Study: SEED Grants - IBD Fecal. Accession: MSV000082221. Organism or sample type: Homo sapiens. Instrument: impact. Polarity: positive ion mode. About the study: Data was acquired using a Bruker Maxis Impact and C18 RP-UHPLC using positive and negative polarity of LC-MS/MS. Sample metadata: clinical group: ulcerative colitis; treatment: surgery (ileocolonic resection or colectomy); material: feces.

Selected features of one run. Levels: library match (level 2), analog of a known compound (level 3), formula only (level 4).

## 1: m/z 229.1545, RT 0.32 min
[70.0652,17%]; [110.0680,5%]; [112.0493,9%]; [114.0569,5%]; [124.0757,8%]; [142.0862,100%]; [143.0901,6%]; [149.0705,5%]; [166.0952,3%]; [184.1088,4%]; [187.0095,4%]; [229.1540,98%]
The ion is C11H21N2O3+.
Candidates, with the chance of each: Tmap, CC(C(=O)N1CCCC1C(=O)[O-])[N+](C)(C)C as [M]+ (30%); C[N+](C)(C)CCC(=O)N1CCCC1C(=O)O as [M]+ (in silico) (5%); something else (65%)
Peaks: 70.0652 C4H8N+; 124.0757 C7H10NO+; 142.0862 C7H12NO2+; 149.0705 C8H9N2O+; 229.1540 C11H21N2O3+ precursor

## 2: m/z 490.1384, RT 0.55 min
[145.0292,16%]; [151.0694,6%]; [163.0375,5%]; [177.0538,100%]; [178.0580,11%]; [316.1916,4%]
No annotation.

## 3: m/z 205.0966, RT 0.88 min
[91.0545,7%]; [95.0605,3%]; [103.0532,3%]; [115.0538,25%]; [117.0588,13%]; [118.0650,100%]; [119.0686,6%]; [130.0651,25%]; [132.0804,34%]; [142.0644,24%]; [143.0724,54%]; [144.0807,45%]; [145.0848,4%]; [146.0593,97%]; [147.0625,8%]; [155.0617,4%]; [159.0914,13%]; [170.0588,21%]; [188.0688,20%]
C11H12N2O2, seen as [M+H]+. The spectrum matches Tryptophan, c1cccc2c(CC(N)C(=O)O)c[nH]c12 (MSI level 2). A positional isomer or stereoisomer could give the same spectrum.
Peaks: 91.0545 C7H7+; 115.0538 C9H7+; 118.0650 C8H8N+ (*c1c[nH]c2ccccc12); 130.0651 C9H8N+ indolylmethyl (quinolinium); 132.0804 C9H10N+ (*Cc1c[nH]c2ccccc12); 142.0644 C10H8N+; 143.0724 C10H9N+•; 144.0807 C10H10N+; 146.0593 C9H8NO+; 159.0914 C10H11N2+ tryptophan immonium; 170.0588 C11H8NO+

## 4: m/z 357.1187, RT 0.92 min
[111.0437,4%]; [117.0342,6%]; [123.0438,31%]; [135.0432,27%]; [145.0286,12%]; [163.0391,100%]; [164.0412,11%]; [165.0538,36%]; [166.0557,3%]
Ion C16H21O9+, likely [M+H]+ of C16H20O9; structure open.
Peaks: 111.0437 C6H7O2+; 117.0342 C8H5O+; 123.0438 C7H7O2+; 135.0432 C8H7O2+; 145.0286 C9H5O2+; 163.0391 C9H7O3+; 165.0538 C9H9O3+

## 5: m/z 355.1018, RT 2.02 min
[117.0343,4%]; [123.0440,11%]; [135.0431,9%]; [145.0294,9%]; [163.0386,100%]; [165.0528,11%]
Neutral formula C16H18O9 ([M+H]+); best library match Chlorogenic Acid, SMILES O=C(C=Cc1ccc(O)c(O)c1)OC1CC(O)(C(=O)O)CC(O)C1O. Could also be Cryptochlorogenic acid (O=C(C=Cc1ccc(O)c(O)c1)OC1C(O)CC(O)(C(=O)O)CC1O).
Peaks: 135.0431 C8H7O2+; 163.0386 C9H7O3+

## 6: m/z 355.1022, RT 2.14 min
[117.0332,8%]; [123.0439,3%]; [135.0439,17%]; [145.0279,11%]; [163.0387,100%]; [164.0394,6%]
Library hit: Chlorogenic Acid; C16H18O9; [M+H]+; O=C(C=Cc1ccc(O)c(O)c1)OC1CC(O)(C(=O)O)CC(O)C1O. Alternative with the same formula: Cryptochlorogenic acid (O=C(C=Cc1ccc(O)c(O)c1)OC1C(O)CC(O)(C(=O)O)CC1O).
Peaks: 117.0332 C8H5O+; 135.0439 C8H7O2+; 145.0279 C9H5O2+; 163.0387 C9H7O3+

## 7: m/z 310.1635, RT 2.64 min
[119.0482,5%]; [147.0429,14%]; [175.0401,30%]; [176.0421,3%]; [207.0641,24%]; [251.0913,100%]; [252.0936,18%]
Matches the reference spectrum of Sinapine. Formula C16H24NO5, ion [M]+, structure COc1cc(C=CC(=O)OCC[N+](C)(C)C)cc(OC)c1O. A positional isomer or stereoisomer could give the same spectrum.
Peaks: 119.0482 C8H7O+; 147.0429 C9H7O2+ coumaroyl acylium; 207.0641 C11H11O4+ (*C(=O)C=Cc1cc(OC)c(O)c(OC)c1); 251.0913 C13H15O5+ (*CCOC(=O)C=Cc1cc(OC)c(O)c(OC)c1)

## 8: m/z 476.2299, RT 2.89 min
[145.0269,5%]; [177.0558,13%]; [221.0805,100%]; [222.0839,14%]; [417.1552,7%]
Unassigned.

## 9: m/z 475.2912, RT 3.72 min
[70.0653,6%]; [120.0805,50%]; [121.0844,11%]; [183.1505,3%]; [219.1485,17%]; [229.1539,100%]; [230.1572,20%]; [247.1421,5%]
The ion is C25H39N4O5+.
Peaks: 70.0653 C4H8N+; 120.0805 C8H10N+; 219.1485 C13H19N2O+; 229.1539 C11H21N2O3+

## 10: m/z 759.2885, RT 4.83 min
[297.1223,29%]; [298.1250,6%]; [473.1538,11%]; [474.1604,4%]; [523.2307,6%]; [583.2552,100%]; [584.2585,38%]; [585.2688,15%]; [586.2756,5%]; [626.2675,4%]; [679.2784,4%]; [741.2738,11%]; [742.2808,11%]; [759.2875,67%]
Ion C39H43N4O12+, likely [M+H]+ of C39H42N4O12; structure open. Class: Tetrapyrroles and derivatives.
Peaks: 297.1223 C17H17N2O3+; 473.1538 C23H25N2O9+; 474.1604 C20H28NO12+; 583.2552 C33H35N4O6+; 741.2738 C39H41N4O11+; 742.2808 C39H42N4O11+•; 759.2875 C39H43N4O12+ precursor

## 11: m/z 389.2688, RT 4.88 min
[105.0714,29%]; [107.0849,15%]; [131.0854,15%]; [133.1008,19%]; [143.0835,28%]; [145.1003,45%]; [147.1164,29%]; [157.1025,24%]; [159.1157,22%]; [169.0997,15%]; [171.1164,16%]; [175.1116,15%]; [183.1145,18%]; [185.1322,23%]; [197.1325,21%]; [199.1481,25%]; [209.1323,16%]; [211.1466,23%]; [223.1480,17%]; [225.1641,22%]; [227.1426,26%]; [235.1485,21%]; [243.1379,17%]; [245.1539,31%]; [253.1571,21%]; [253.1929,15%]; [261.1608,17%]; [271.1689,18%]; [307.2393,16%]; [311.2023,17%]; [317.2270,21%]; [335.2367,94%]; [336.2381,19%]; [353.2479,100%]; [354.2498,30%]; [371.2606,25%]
Neutral formula C24H40O6 ([M+H-2H2O]+); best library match 3alpha,6beta,7beta,12alpha-Tetrahydroxy-5beta-cholan-24-oic Acid, SMILES CC(CCC(=O)O)C1CCC2C3C(O)C(O)C4CC(O)CCC4(C)C3CC(O)C12C. Could also be 1beta-Hydroxycholic acid (CC(CCC(=O)O)C1CCC2C3C(O)CC4CC(O)CC(O)C4(C)C3CC(O)C12C).
Peaks: 107.0849 C8H11+; 131.0854 C10H11+; 133.1008 C10H13+; 145.1003 C11H13+; 147.1164 C11H15+; 159.1157 C12H15+; 171.1164 C13H15+; 175.1116 C12H15O+; 185.1322 C14H17+; 197.1325 C15H17+; 199.1481 C15H19+; 209.1323 C16H17+; 225.1641 C17H21+; 227.1426 C16H19O+; 243.1379 C16H19O2+; 245.1539 C16H21O2+; 271.1689 C18H23O2+; 317.2270 C24H29+; 335.2367 C24H31O+; 353.2479 C24H33O2+

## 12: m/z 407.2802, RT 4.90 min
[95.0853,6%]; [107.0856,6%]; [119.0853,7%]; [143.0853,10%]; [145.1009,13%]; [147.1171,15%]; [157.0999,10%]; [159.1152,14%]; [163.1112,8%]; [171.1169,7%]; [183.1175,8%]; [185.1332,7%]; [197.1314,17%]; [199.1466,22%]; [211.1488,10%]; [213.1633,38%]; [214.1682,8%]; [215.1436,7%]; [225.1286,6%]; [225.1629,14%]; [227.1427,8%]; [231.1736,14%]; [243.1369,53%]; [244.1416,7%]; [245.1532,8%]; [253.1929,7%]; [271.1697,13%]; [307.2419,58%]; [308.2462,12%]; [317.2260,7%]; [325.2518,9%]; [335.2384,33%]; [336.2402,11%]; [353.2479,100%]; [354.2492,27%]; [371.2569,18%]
C24H38O5, seen as [M+H]+. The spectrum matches 3-alpha-7-beta-12-keto, CC(CCC(=O)O)C1CCC2C3C(O)CC4CC(O)CCC4(C)C3CC(=O)C12C (MSI level 2). No standard was run, so an isomer is possible.
Peaks: 95.0853 C7H11+; 107.0856 C8H11+; 119.0853 C9H11+; 143.0853 C11H11+; 145.1009 C11H13+; 147.1171 C11H15+; 163.1112 C11H15O+; 171.1169 C13H15+; 183.1175 C14H15+; 197.1314 C15H17+; 213.1633 C16H21+; 215.1436 C15H19O+; 231.1736 C16H23O+; 245.1532 C16H21O2+; 307.2419 C23H31+; 317.2260 C24H29+; 325.2518 C23H33O+; 353.2479 C24H33O2+

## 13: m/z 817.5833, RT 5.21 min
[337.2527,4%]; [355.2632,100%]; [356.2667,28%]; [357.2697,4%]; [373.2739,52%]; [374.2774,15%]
The ion is C48H81O10+. Class: Steroids and steroid derivatives.
Candidates for C24H40O5 [2M+H]+, with the chance of each: cholic acid, CC(CCC(=O)O)C1CCC2C3C(O)CC4CC(O)CCC4(C)C3CC(O)C12C (30%); something else (70%)
Peaks: 355.2632 C24H35O2+; 373.2739 C24H37O3+

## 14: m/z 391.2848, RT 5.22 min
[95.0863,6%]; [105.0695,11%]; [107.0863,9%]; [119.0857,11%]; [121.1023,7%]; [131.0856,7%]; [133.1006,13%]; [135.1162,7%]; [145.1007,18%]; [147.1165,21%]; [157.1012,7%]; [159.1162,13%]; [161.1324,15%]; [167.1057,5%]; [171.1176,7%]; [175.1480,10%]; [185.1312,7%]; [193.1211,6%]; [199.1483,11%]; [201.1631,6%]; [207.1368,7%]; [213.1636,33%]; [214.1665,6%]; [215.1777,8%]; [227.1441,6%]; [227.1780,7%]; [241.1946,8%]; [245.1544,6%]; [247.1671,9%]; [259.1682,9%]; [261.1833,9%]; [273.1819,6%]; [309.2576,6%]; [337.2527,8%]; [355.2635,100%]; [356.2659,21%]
[M+H-H2O]+ of cholic acid (C24H40O5); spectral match. CC(CCC(=O)O)C1CCC2C3C(O)CC4CC(O)CCC4(C)C3CC(O)C12C Regioisomers cannot be ruled out by MS2.
Peaks: 95.0863 C7H11+; 105.0695 C8H9+; 107.0863 C8H11+; 119.0857 C9H11+; 131.0856 C10H11+; 133.1006 C10H13+; 135.1162 C10H15+; 145.1007 C11H13+; 147.1165 C11H15+; 157.1012 C12H13+; 159.1162 C12H15+; 161.1324 C12H17+; 175.1480 C13H19+; 185.1312 C14H17+; 193.1211 C12H17O2+; 199.1483 C15H19+; 201.1631 C15H21+; 207.1368 C13H19O2+; 213.1636 C16H21+; 227.1780 C17H23+; 241.1946 C18H25+; 259.1682 C17H23O2+; 261.1833 C17H25O2+; 309.2576 C23H33+; 337.2527 C24H33O+; 355.2635 C24H35O2+

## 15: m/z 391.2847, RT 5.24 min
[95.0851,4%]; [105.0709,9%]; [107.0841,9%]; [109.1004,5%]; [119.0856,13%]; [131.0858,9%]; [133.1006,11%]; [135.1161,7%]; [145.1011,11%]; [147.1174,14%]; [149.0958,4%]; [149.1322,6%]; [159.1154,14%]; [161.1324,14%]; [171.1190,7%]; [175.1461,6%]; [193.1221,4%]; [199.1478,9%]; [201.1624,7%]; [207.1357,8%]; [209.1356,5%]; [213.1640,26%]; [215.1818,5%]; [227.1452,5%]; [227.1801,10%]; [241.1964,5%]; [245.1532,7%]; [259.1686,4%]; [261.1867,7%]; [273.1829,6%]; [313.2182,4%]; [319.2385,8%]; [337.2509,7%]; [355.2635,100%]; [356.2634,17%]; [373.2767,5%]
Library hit: cholic acid; C24H40O5; [M+H-H2O]+; CC(CCC(=O)O)C1CCC2C3C(O)CC4CC(O)CCC4(C)C3CC(O)C12C. Ambiguous: Cygnocholic acid (CC(CCC(=O)O)C1CC(O)C2C3C(O)CC4CC(O)CCC4(C)C3CCC12C) fits too.
Peaks: 119.0856 C9H11+; 131.0858 C10H11+; 133.1006 C10H13+; 135.1161 C10H15+; 145.1011 C11H13+; 147.1174 C11H15+; 149.0958 C10H13O+; 149.1322 C11H17+; 161.1324 C12H17+; 193.1221 C12H17O2+; 199.1478 C15H19+; 201.1624 C15H21+; 213.1640 C16H21+; 245.1532 C16H21O2+; 259.1686 C17H23O2+; 337.2509 C24H33O+; 355.2635 C24H35O2+

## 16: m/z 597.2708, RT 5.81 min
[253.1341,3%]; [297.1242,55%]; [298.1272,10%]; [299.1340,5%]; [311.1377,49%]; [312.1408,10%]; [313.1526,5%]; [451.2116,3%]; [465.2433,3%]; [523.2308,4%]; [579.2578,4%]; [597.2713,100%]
Ion C34H37N4O6+, likely [M+H]+ of C34H36N4O6; structure open.
Candidates for C34H36N4O6 [M+H]+, with the chance of each: C=CC1=C(C)C(C=c2[nH]c(=Cc3[nH]c(C=C4NC(=O)C(C)=C4C=C)c(C)c3CCC(=O)O)c(CCC(=O)OC)c2C)=NC1=O (in silico) (5%); C=CC1=C(C)C(C=c2[nH]c(=Cc3[nH]c(C=C4NC(=O)C(C)=C4C=C)c(C)c3CCC(=O)OC)c(CCC(=O)O)c2C)=NC1=O (in silico) (5%); something else (90%)
Peaks: 253.1341 C16H17N2O+; 297.1242 C20H15N3+•; 299.1340 C12H19N4O5+; 311.1377 C18H19N2O3+; 451.2116 C28H27N4O2+; 465.2433 C32H33O3+; 523.2308 C31H31N4O4+; 579.2578 C34H35N4O5+; 597.2713 C34H37N4O6+ precursor

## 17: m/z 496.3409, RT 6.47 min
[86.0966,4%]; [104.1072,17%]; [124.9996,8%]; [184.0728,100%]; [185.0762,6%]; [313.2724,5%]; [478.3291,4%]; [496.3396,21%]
[M+H]+ of LPC 16:0, C24H50NO7P (rule-based lipid annotation).
Peaks: 104.1072 C5H14NO+; 124.9996 C2H6O4P+; 184.0728 C5H15NO4P+; 313.2724 C19H37O3+; 496.3396 C24H51NO7P+ precursor

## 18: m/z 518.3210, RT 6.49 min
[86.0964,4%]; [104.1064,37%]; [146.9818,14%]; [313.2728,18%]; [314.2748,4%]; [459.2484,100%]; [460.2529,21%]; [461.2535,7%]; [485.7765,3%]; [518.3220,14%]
Level 3: C24H50NO7P | [M+Na]+ | LPC 16:0 or isomer.
Peaks: 86.0964 C5H12N+; 104.1064 C5H14NO+; 146.9818 C2H5NaO4P+; 313.2728 C19H37O3+; 459.2484 C21H41NaO7P+; 518.3220 C24H50NNaO7P+ precursor
